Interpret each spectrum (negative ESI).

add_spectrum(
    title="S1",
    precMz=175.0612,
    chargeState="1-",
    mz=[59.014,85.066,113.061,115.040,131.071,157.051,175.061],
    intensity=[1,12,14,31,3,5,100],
    label=["C2H3O2- acetate or sugar cross-ring ion","C5H9O- (C2H2O4 lost)","C6H9O2- (CH2O3 lost)","C5H7O3- from *C(O)(C(=O)O)C(C)C","C6H11O3- (CO2 lost)","C7H9O4- (H2O lost)","C7H11O5- (precursor)"]
)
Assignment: 2-Isopropylmalic acid, C7H12O5, [M-H]-, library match (level 2). SMILES CC(C)C(O)(CC(=O)O)C(=O)O. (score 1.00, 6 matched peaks).

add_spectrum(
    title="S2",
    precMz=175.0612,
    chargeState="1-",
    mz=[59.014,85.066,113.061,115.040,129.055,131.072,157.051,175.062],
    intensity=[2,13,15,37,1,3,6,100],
    label=["C2H3O2- acetate or sugar cross-ring ion","C5H9O- (C2H2O4 lost)","C6H9O2- (CH2O3 lost)","C5H7O3- from *C(O)(C(=O)O)C(C)C","C6H9O3- (CH2O2 lost)","C6H11O3- (CO2 lost)","C7H9O4- (H2O lost)","C7H11O5- (precursor)"]
)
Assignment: Level 2: 2-Isopropylmalic acid | C7H12O5 | [M-H]- | CC(C)C(O)(CC(=O)O)C(=O)O A positional isomer or stereoisomer could give the same spectrum. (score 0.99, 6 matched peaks).

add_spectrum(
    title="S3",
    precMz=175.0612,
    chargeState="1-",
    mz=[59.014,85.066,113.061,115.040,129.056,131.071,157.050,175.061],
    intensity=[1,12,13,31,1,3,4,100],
    label=["C2H3O2- acetate or sugar cross-ring ion","C5H9O- (C2H2O4 lost)","C6H9O2- (CH2O3 lost)","C5H7O3- from *C(O)(C(=O)O)C(C)C","C6H9O3- (CH2O2 lost)","C6H11O3- (CO2 lost)","C7H9O4- (H2O lost)","C7H11O5- (precursor)"]
)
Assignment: C7H12O5, seen as [M-H]-. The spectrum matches 2-Isopropylmalic acid, CC(C)C(O)(CC(=O)O)C(=O)O (MSI level 2). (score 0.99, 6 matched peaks).

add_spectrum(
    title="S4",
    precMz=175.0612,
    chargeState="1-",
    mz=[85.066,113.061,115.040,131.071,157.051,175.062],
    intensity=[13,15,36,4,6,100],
    label=["C5H9O- (C2H2O4 lost)","C6H9O2- (CH2O3 lost)","C5H7O3- from *C(O)(C(=O)O)C(C)C","C6H11O3- (CO2 lost)","C7H9O4- (H2O lost)","C7H11O5- (precursor)"]
)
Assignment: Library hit: 2-Isopropylmalic acid; C7H12O5; [M-H]-; CC(C)C(O)(CC(=O)O)C(=O)O. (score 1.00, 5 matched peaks).

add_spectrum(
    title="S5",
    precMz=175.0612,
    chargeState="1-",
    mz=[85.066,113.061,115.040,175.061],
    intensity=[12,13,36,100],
    label=["C5H9O- (C2H2O4 lost)","C6H9O2- (CH2O3 lost)","C5H7O3- (C2H4O2 lost)","C7H11O5- (precursor)"]
)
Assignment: Ion formula C7H11O5-; adduct and structure open. (p = 1.00).

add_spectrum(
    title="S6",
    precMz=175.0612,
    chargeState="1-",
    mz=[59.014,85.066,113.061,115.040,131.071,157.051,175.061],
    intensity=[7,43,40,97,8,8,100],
    label=["C2H3O2- acetate or sugar cross-ring ion","C5H9O- (C2H2O4 lost)","C6H9O2- (CH2O3 lost)","C5H7O3- from *C(O)(C(=O)O)C(C)C","C6H11O3- (CO2 lost)","C7H9O4- (H2O lost)","C7H11O5- (precursor)"]
)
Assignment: Level 2: 2-Isopropylmalic acid | C7H12O5 | [M-H]- | CC(C)C(O)(CC(=O)O)C(=O)O. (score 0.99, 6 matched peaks).

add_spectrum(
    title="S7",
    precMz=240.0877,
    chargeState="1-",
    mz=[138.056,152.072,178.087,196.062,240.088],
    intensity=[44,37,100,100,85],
    label=["C7H8NO2-","C8H10NO2- (C3H4O3 lost)","C10H12NO2- (CH2O3 lost)","C9H10NO4- (C2H4O lost)","C11H14NO5- (precursor)"]
)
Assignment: Likely formula C11H15NO5 ([M-H]-, ion C11H14NO5-). (p = 0.99).

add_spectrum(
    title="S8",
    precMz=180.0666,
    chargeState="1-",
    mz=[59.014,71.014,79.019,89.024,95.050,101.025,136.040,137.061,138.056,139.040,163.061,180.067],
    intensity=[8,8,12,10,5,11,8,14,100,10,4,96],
    label=["C2H3O2-","C3H3O2-","C5H3O-","C3H5O3- (C6H5N lost)","C6H7O- (C3H3NO2 lost)","C4H5O3- (C5H5N lost)","C7H6NO2- (C2H4O lost)","C8H9O2- (HNCO lost)","C7H8NO2- (C2H2O lost)","C7H7O3- (C2H3N lost)","","C9H10NO3- (precursor)"]
)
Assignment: Ion formula C9H10NO3-; adduct and structure open. (p = 1.00).

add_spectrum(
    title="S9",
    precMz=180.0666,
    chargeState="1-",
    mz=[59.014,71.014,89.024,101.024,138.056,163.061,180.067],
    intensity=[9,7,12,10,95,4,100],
    label=["C2H3O2-","C3H3O2-","C3H5O3- (C6H5N lost)","C4H5O3- (C5H5N lost)","C7H8NO2- (C2H2O lost)","","C9H10NO3- (precursor)"]
)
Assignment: Ion formula C9H10NO3-; adduct and structure open. (p = 1.00).

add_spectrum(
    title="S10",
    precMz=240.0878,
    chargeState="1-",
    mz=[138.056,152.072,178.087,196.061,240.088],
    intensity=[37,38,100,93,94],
    label=["C7H8NO2-","C8H10NO2- (C3H4O3 lost)","C10H12NO2- (CH2O3 lost)","C9H10NO4- (C2H4O lost)","C11H14NO5- (precursor)"]
)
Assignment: Likely formula C11H15NO5 ([M-H]-, ion C11H14NO5-). (p = 0.99).

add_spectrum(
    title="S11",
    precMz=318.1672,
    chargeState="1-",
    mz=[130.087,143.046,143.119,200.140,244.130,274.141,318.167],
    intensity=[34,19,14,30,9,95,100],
    label=["C6H12NO2-","C5H7N2O3-","C7H15N2O-","C9H18N3O2-","C10H18N3O4- (C3H6O2 lost)","C11H20N3O5- (C2H4O lost)","C13H24N3O6- (precursor)"]
)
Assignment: Likely formula C13H25N3O6 ([M-H]-, ion C13H24N3O6-). (p = 0.99).

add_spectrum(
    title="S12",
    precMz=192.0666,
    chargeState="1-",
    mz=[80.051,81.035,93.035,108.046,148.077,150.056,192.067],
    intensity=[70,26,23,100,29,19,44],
    label=["C5H6N-","C5H5O-","C6H5O- (C4H5NO2 lost)","C6H6NO- (C4H4O2 lost)","C9H10NO- (CO2 lost)","C8H8NO2- (C2H2O lost)","C10H10NO3- (precursor)"]
)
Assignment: Ion formula C10H10NO3-; adduct and structure open. (p = 0.99).

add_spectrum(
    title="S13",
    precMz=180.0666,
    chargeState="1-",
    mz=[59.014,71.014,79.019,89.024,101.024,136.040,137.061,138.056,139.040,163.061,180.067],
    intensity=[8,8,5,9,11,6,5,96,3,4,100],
    label=["C2H3O2-","C3H3O2-","C5H3O-","C3H5O3- (C6H5N lost)","C4H5O3- (C5H5N lost)","C7H6NO2- (C2H4O lost)","C8H9O2- (HNCO lost)","C7H8NO2- (C2H2O lost)","","","C9H10NO3- (precursor)"]
)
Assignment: Ion formula C9H10NO3-; adduct and structure open. (p = 1.00).

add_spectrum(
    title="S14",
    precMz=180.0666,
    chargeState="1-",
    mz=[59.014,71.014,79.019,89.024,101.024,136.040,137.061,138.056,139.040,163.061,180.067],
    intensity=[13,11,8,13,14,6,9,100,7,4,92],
    label=["C2H3O2-","C3H3O2-","C5H3O-","C3H5O3- (C6H5N lost)","C4H5O3- (C5H5N lost)","C7H6NO2- (C2H4O lost)","C8H9O2- (HNCO lost)","C7H8NO2- (C2H2O lost)","C7H7O3- (C2H3N lost)","","C9H10NO3- (precursor)"]
)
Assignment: Ion formula C9H10NO3-; adduct and structure open. (p = 1.00).

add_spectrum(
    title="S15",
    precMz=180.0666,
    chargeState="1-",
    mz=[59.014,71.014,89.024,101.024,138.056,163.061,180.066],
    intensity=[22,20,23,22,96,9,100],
    label=["C2H3O2-","C3H3O2-","C3H5O3- (C6H5N lost)","C4H5O3- (C5H5N lost)","C7H8NO2- (C2H2O lost)","","C9H10NO3- (precursor)"]
)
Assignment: Ion formula C9H10NO3-; adduct and structure open. (p = 1.00).

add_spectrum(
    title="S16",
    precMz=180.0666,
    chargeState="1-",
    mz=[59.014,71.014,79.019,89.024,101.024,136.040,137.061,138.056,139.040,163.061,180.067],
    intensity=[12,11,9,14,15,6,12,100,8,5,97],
    label=["C2H3O2-","C3H3O2-","C5H3O-","C3H5O3- (C6H5N lost)","C4H5O3- (C5H5N lost)","C7H6NO2- (C2H4O lost)","C8H9O2- (HNCO lost)","C7H8NO2- (C2H2O lost)","C7H7O3- (C2H3N lost)","","C9H10NO3- (precursor)"]
)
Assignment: Ion formula C9H10NO3-; adduct and structure open. (p = 1.00).

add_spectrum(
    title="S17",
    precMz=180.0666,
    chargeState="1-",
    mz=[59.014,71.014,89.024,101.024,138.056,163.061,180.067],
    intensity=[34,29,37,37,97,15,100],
    label=["C2H3O2-","C3H3O2-","C3H5O3- (C6H5N lost)","C4H5O3- (C5H5N lost)","C7H8NO2- (C2H2O lost)","","C9H10NO3- (precursor)"]
)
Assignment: Ion formula C9H10NO3-; adduct and structure open. (p = 1.00).

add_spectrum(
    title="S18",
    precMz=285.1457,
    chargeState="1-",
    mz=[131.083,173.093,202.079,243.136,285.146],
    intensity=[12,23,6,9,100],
    label=["C5H11N2O2-","C7H13N2O3-","","C11H19N2O4- (C2H2O lost)","C13H21N2O5- (precursor)"]
)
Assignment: Likely formula C13H22N2O5 ([M-H]-, ion C13H21N2O5-). (p = 0.99).
Structure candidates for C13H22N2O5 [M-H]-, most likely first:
CC(=O)NC(CCCNC(=O)C=C(C)CCO)C(=O)O (in silico) (0.14)
other (0.86)

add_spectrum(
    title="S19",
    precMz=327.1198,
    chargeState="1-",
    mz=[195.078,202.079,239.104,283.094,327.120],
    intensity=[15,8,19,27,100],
    label=["C9H11N2O3-","","C11H15N2O4- (C3H4O3 lost)","C12H15N2O6- (C2H4O lost)","C14H19N2O7- (precursor)"]
)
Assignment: Ion formula C14H19N2O7-; adduct and structure open. (p = 0.97).

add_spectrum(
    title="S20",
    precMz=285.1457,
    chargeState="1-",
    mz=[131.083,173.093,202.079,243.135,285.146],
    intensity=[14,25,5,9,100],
    label=["C5H11N2O2-","C7H13N2O3-","","C11H19N2O4- (C2H2O lost)","C13H21N2O5- (precursor)"]
)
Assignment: Likely formula C13H22N2O5 ([M-H]-, ion C13H21N2O5-). (p = 0.99).
Structure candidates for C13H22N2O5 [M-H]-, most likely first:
CC(=O)NC(CCCNC(=O)C=C(C)CCO)C(=O)O (in silico) (0.14)
other (0.86)

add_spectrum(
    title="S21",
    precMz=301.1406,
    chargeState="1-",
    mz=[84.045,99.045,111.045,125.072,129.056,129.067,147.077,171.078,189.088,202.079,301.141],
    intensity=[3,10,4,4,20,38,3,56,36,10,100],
    label=["C4H6NO-","C5H7O2-","C6H7O2-","C6H9N2O-","C6H9O3-","C5H9N2O2-","C5H11N2O3-","C7H11N2O3-","C7H13N2O4-","","C13H21N2O6- (precursor)"]
)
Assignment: Ion formula C13H21N2O6-; adduct and structure open. (p = 1.00).

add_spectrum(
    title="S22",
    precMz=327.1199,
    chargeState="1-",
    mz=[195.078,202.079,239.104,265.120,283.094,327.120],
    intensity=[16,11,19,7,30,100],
    label=["C9H11N2O3-","","C11H15N2O4- (C3H4O3 lost)","C13H17N2O4- (CH2O3 lost)","C12H15N2O6- (C2H4O lost)","C14H19N2O7- (precursor)"]
)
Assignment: Ion formula C14H19N2O7-; adduct and structure open. (p = 0.97).

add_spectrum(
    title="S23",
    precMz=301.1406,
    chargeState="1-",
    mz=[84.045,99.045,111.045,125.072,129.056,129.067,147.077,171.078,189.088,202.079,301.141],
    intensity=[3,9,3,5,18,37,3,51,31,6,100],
    label=["C4H6NO-","C5H7O2-","C6H7O2-","C6H9N2O-","C6H9O3-","C5H9N2O2-","C5H11N2O3-","C7H11N2O3-","C7H13N2O4-","","C13H21N2O6- (precursor)"]
)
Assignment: Ion formula C13H21N2O6-; adduct and structure open. (p = 1.00).

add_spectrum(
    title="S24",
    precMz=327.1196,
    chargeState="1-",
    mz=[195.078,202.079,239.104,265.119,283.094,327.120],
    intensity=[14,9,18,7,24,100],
    label=["C9H11N2O3-","","C11H15N2O4- (C3H4O3 lost)","C13H17N2O4- (CH2O3 lost)","C12H15N2O6- (C2H4O lost)","C14H19N2O7- (precursor)"]
)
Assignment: Ion formula C14H19N2O7-; adduct and structure open. (p = 0.97).

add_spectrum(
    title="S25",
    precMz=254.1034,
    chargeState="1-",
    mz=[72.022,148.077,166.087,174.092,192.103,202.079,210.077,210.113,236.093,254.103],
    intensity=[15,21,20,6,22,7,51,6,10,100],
    label=["","C9H10NO-","C9H12NO2- (C3H4O3 lost)","C11H12NO- (CH4O4 lost)","C11H14NO2- (CH2O3 lost)","","C10H12NO4- (C2H4O lost)","C11H16NO3- (CO2 lost)","C12H14NO4- (H2O lost)","C12H16NO5- (precursor)"]
)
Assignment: Ion formula C12H16NO5-; adduct and structure open. (p = 1.00).
